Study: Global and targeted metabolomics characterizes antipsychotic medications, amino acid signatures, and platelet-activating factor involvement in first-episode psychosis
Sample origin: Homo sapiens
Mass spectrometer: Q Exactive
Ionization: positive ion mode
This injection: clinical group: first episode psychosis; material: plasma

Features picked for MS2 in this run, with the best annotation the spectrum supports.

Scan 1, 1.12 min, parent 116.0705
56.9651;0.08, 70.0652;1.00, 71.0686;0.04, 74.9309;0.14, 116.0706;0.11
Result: Best structure, with high confidence: Proline, O=C(O)C1CCCN1 (C5H9NO2, [M+H]+). Likely class: Carboxylic acids and derivatives. (p = 0.91).
Peak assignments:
  70.0652: C4H8N+ pyrrolinium (proline/pyrrolidine immonium)
  116.0706: C5H10NO2+ (precursor)
Structure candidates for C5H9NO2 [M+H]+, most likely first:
  91% Proline, O=C(O)C1CCCN1
  9% other

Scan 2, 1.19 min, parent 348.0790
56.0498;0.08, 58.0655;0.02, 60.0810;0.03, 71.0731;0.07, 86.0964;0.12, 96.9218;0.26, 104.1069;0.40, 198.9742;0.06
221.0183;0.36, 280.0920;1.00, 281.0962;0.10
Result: Best formula C16H14FN3O3S as [M+H]+; not identified further.
Peak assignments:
  56.0498: C3H6N+
  221.0183: C10H6FN2OS+

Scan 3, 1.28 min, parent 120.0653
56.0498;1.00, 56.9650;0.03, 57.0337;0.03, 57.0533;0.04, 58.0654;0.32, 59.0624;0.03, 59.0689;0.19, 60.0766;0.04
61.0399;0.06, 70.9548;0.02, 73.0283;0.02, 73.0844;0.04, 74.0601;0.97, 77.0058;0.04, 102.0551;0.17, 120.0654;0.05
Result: Likely formula C4H9NO3 ([M+H]+, ion C4H10NO3+). Likely class: Carboxylic acids and derivatives. (p = 0.96).
Peak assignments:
  56.0498: C3H6N+ (CH2O2 + H2O lost)
  58.0654: C3H8N+ (CH2O3 lost)
  74.0601: C3H8NO+ (CH2O2 lost)
  102.0551: C4H8NO2+ (H2O lost)
  120.0654: C4H10NO3+ (precursor)
Structure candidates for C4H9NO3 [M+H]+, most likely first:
  15% threonine, CC(O)C(N)C(=O)O
  85% other

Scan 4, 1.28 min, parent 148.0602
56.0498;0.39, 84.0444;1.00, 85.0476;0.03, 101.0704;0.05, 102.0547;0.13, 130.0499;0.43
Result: Best structure, with high confidence: glutamic acid, NC(CCC(=O)O)C(=O)O (C5H9NO4, [M+H]+). Likely class: Carboxylic acids and derivatives. (p = 0.92).
Peak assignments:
  56.0498: C3H6N+ (C2H4O4 lost)
  84.0444: C4H6NO+ (CH2O2 + H2O lost)
  102.0547: C4H8NO2+ (CH2O2 lost)
  130.0499: C5H8NO3+ (H2O lost)
Structure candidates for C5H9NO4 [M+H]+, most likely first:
  92% glutamic acid, NC(CCC(=O)O)C(=O)O
  8% other

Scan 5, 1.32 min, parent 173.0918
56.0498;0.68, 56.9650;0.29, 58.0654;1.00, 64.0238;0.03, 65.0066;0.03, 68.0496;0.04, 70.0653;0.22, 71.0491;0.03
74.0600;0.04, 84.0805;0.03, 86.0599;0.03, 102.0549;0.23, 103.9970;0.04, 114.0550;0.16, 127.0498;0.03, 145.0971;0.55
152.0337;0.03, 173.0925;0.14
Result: Likely formula C7H12N2O3 ([M+H]+, ion C7H13N2O3+). Likely class: Carboxylic acids and derivatives. (p = 0.94).
Peak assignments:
  56.0498: C3H6N+
  58.0654: C3H8N+
  68.0496: C4H6N+
  70.0653: C4H8N+
  102.0549: C4H8NO2+ (C3H5NO lost)
  114.0550: C5H8NO2+ (C2H5NO lost)
  145.0971: C6H13N2O2+ (CO lost)
  173.0925: C7H13N2O3+ (precursor)
Structure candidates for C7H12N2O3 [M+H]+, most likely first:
  9% 2-(4-methyl-3-oxopiperazin-1-yl)acetic acid, CN1CCN(CC(=O)O)CC1=O
  7% 2-(4-methyl-2-oxopiperazin-1-yl)acetic acid, CN1CCN(CC(=O)O)C(=O)C1
  7% 1,4-dimethyl-5-oxopiperazine-2-carboxylic acid, CN1CC(C(=O)O)N(C)CC1=O
  77% other

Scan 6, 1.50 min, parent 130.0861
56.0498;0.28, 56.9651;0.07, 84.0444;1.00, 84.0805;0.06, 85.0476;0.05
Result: The ion is C6H12NO2+. (p = 1.00).
Peak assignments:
  56.0498: C3H6N+ (C3H6O2 lost)
  84.0444: C4H6NO+ (C2H6O lost)
  84.0805: C5H10N+ (CH2O2 lost)

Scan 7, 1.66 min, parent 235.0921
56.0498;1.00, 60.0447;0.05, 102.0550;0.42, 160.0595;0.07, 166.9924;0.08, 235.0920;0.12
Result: Likely formula C8H14N2O6 ([M+H]+, ion C8H15N2O6+). Likely class: Carboxylic acids and derivatives. (p = 0.99).
Peak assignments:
  56.0498: C3H6N+
  60.0447: C2H6NO+
  102.0550: C4H8NO2+
  160.0595: C6H10NO4+ (C2H5NO2 lost)
  235.0920: C8H15N2O6+ (precursor)
Structure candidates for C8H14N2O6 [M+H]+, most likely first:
  47% Ethylenediaminetriacetic acid, O=C(O)CNCCN(CC(=O)O)CC(=O)O
  53% other

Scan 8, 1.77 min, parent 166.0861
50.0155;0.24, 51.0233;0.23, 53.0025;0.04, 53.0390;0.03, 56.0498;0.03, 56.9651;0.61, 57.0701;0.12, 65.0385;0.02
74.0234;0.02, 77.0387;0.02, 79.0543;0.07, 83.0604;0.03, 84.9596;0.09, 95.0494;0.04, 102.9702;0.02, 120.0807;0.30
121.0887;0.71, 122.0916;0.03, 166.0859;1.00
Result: Likely formula C9H11NO2 ([M+H]+, ion C9H12NO2+). Likely class: Pyridines and derivatives. (p = 0.92).
Peak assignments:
  50.0155: C4H2+•
  51.0233: C4H3+
  53.0025: C3HO+
  53.0390: C4H5+
  56.0498: C3H6N+
  57.0701: C4H9+
  79.0543: C6H7+ (C3H5NO2 lost)
  95.0494: C6H7O+ (C3H5NO lost)
  120.0807: C8H10N+ (CH2O2 lost)
  121.0887: C8H11N+•
  166.0859: C9H12NO2+ (precursor)

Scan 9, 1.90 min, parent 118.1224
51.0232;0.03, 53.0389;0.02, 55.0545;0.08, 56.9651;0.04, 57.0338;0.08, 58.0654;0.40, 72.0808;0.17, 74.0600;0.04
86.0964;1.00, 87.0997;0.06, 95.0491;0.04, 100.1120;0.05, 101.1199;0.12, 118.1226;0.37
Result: The ion is C6H16NO+. (p = 1.00).
Peak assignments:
  55.0545: C4H7+ (C2H9NO lost)
  57.0338: C3H5O+ (C3H11N lost)
  58.0654: C3H8N+ (C3H8O lost)
  72.0808: C4H10N+ (C2H6O lost)
  86.0964: C5H12N+ (CH4O lost)
  100.1120: C6H14N+ (H2O lost)
  118.1226: C6H16NO+ (precursor)
Structure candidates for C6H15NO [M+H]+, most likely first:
  10% N,N-diethylethanamine oxide, CC[N+]([O-])(CC)CC
  90% other

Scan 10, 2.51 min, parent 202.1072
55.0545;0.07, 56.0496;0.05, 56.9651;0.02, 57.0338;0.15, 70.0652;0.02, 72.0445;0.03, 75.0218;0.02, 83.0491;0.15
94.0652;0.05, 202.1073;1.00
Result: The ion is C9H16NO4+. (p = 0.95).
Peak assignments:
  55.0545: C4H7+
  56.0496: C3H6N+
  57.0338: C3H5O+
  70.0652: C4H8N+
  72.0445: C3H6NO+
  83.0491: C5H7O+
  94.0652: C6H8N+
  202.1073: C9H16NO4+ (precursor)

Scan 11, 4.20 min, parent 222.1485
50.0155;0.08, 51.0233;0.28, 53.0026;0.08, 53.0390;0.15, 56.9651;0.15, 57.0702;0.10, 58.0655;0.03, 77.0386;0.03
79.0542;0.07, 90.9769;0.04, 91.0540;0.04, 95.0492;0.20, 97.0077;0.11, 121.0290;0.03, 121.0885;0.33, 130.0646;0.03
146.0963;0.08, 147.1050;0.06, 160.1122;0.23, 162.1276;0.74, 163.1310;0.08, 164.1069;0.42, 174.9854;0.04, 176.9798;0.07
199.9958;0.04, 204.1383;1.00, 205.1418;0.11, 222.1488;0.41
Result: The ion is C13H20NO2+. (p = 0.95).
Peak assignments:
  51.0233: C4H3+
  53.0026: C3HO+
  53.0390: C4H5+
  57.0702: C4H9+
  79.0542: C6H7+
  91.0540: C7H7+
  95.0492: C6H7O+
  121.0885: C8H11N+•
  146.0963: C10H12N+ (C3H8O2 lost)
  160.1122: C11H14N+ (C2H6O2 lost)
  162.1276: C11H16N+ (C2H4O2 lost)
  164.1069: C10H14NO+ (C3H6O lost)
  204.1383: C13H18NO+ (H2O lost)
  222.1488: C13H20NO2+ (precursor)

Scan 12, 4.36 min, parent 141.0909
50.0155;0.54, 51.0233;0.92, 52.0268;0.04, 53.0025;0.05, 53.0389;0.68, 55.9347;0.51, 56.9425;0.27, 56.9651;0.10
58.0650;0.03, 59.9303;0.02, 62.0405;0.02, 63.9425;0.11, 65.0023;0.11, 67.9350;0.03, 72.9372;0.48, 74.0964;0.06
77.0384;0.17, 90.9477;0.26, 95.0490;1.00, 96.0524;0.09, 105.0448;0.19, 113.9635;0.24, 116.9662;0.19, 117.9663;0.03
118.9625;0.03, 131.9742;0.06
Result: The ion is C8H13O2+. (p = 0.99).
Peak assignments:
  50.0155: C4H2+•
  51.0233: C4H3+ (C4H10O2 lost)
  53.0025: C3HO+ (C5H12O lost)
  53.0389: C4H5+ (C4H8O2 lost)
  65.0023: C4HO+ (C4H12O lost)
  77.0384: C6H5+ (C2H8O2 lost)
  95.0490: C6H7O+ (C2H6O lost)

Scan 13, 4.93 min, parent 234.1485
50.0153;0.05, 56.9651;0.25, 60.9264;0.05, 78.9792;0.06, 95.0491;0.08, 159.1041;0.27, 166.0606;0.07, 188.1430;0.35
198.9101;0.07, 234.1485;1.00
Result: The ion is C14H20NO2+. (p = 0.97).
Peak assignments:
  50.0153: C4H2+•
  95.0491: C6H7O+
  159.1041: C11H13N+•
  188.1430: C13H18N+ (CH2O2 lost)
  234.1485: C14H20NO2+ (precursor)

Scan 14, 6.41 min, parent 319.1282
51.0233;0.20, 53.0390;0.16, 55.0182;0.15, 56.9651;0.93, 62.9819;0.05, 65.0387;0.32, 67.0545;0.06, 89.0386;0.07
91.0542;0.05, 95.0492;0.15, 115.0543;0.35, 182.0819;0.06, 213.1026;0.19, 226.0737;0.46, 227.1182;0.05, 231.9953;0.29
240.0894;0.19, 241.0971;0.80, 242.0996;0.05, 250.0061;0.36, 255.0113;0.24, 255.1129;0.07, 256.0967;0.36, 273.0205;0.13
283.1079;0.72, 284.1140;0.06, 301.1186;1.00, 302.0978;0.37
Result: Likely formula C16H18N2O5 ([M+H]+, ion C16H19N2O5+). (p = 0.95).
Peak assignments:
  51.0233: C4H3+
  53.0390: C4H5+
  55.0182: C3H3O+
  65.0387: C5H5+
  67.0545: C5H7+
  89.0386: C7H5+
  91.0542: C7H7+
  95.0492: C6H7O+
  115.0543: C9H7+
  182.0819: C9H12NO3+
  213.1026: C13H13N2O+
  226.0737: C13H10N2O2+•
  227.1182: C14H15N2O+ (C2H4O4 lost)
  240.0894: C14H12N2O2+•
  241.0971: C14H13N2O2+ (C2H6O3 lost)
  255.1129: C15H15N2O2+ (CH2O2 + H2O lost)
  256.0967: C15H14NO3+ (CH5NO2 lost)
  283.1079: C16H15N2O3+ (2 H2O lost)
  301.1186: C16H17N2O4+ (H2O lost)
Structure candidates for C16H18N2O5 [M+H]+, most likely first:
  7% C=CC1=C(C)C(=O)NC1(O)C=C1NC(=O)C(CCC(=O)O)=C1C
  4% C=CC1=C(C)C(O)(C=C2NC(=O)C(CCC(=O)O)=C2C)NC1=O
  89% other

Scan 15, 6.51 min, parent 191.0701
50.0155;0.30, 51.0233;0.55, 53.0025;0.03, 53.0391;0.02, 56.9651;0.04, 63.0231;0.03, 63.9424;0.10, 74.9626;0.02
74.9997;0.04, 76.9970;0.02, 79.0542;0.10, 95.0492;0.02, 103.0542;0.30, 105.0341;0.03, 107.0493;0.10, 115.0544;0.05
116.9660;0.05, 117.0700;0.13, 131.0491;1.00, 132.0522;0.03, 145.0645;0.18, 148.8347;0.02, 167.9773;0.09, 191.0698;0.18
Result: The ion is C11H11O3+. (p = 0.96).
Peak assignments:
  50.0155: C4H2+•
  51.0233: C4H3+
  79.0542: C6H7+
  103.0542: C8H7+ (C3H4O3 lost)
  107.0493: C7H7O+ (C4H4O2 lost)
  115.0544: C9H7+ (C2H4O3 lost)
  117.0700: C9H9+ (C2H2O3 lost)
  131.0491: C9H7O+ (C2H4O2 lost)
  145.0645: C10H9O+ (CH2O2 lost)
  191.0698: C11H11O3+ (precursor)

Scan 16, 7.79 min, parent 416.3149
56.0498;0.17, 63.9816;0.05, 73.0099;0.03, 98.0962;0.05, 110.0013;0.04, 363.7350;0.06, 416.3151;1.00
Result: The ion is C26H42NO3+. (p = 0.95).
Peak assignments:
  56.0498: C3H6N+
  98.0962: C6H12N+
  416.3151: C26H42NO3+ (precursor)
Structure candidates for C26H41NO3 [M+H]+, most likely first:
  11% C=CCC(CC)OOC1(CC)CCCC(c2ccc(OC3CCC(N)CC3)cc2)C1
  5% CC(C)(C)C1CCC(Oc2ccc(C3CCN(CCCCC(=O)O)CC3)cc2)CC1
  84% other

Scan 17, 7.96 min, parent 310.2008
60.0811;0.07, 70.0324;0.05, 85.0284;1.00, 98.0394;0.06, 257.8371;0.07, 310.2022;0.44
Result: The ion is C17H28NO4+. (p = 0.94).
Peak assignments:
  60.0811: C3H10N+
  85.0284: C4H5O2+
  310.2022: C17H28NO4+ (precursor)

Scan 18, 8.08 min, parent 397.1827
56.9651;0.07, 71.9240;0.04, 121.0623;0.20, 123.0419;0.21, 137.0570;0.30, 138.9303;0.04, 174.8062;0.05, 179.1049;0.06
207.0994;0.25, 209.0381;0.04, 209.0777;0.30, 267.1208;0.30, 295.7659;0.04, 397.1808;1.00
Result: Likely formula C18H30O8 ([M+Na]+, ion C18H30NaO8+). (p = 0.92).
Peak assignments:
  121.0623: C6H10NaO+
  123.0419: C5H8NaO2+
  137.0570: C6H10NaO2+
  179.1049: C9H16NaO2+
  207.0994: C10H16NaO3+
  209.0777: C9H14NaO4+
  267.1208: C12H20NaO5+
  397.1808: C18H30NaO8+ (precursor)

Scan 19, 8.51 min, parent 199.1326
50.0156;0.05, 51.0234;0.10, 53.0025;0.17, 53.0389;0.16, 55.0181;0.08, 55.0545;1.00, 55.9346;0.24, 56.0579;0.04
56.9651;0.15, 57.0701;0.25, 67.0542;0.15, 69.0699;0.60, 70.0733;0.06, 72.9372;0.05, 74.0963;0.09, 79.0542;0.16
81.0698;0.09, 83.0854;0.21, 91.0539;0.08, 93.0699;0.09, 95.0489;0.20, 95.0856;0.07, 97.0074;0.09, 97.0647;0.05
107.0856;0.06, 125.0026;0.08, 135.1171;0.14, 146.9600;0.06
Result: The ion is C11H19O3+. (p = 0.99).
Peak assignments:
  51.0234: C4H3+
  53.0025: C3HO+
  53.0389: C4H5+
  55.0181: C3H3O+
  55.0545: C4H7+
  57.0701: C4H9+
  67.0542: C5H7+
  69.0699: C5H9+
  79.0542: C6H7+
  81.0698: C6H9+
  83.0854: C6H11+
  91.0539: C7H7+
  93.0699: C7H9+
  95.0489: C6H7O+
  95.0856: C7H11+
  97.0647: C6H9O+
  107.0856: C8H11+ (C3H8O3 lost)
  135.1171: C10H15+ (CH2O2 + H2O lost)

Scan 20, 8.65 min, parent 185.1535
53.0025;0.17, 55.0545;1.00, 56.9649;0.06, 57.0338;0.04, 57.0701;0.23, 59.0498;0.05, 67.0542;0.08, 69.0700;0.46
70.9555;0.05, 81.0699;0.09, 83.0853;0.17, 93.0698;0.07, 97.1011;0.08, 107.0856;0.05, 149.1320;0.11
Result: The ion is C11H21O2+. Likely class: Lactones. (p = 1.00).
Peak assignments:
  53.0025: C3HO+
  55.0545: C4H7+
  57.0338: C3H5O+
  57.0701: C4H9+
  59.0498: C3H7O+
  67.0542: C5H7+
  69.0700: C5H9+
  81.0699: C6H9+
  83.0853: C6H11+
  93.0698: C7H9+ (C4H12O2 lost)
  97.1011: C7H13+ (C4H8O2 lost)
  107.0856: C8H11+ (C3H10O2 lost)
  149.1320: C11H17+ (2 H2O lost)

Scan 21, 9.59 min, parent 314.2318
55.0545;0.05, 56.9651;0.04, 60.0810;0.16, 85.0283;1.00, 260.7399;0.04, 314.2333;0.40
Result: The ion is C17H32NO4+. Likely class: Fatty Acyls. (p = 0.94).
Peak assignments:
  55.0545: C4H7+
  60.0810: C3H10N+
  85.0283: C4H5O2+
  314.2333: C17H32NO4+ (precursor)

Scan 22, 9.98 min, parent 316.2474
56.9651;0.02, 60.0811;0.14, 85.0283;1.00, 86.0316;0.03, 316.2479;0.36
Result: The ion is C17H34NO4+. Likely class: Fatty Acyls. (p = 1.00).
Peak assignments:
  60.0811: C3H10N+
  85.0283: C4H5O2+
  316.2479: C17H34NO4+ (precursor)
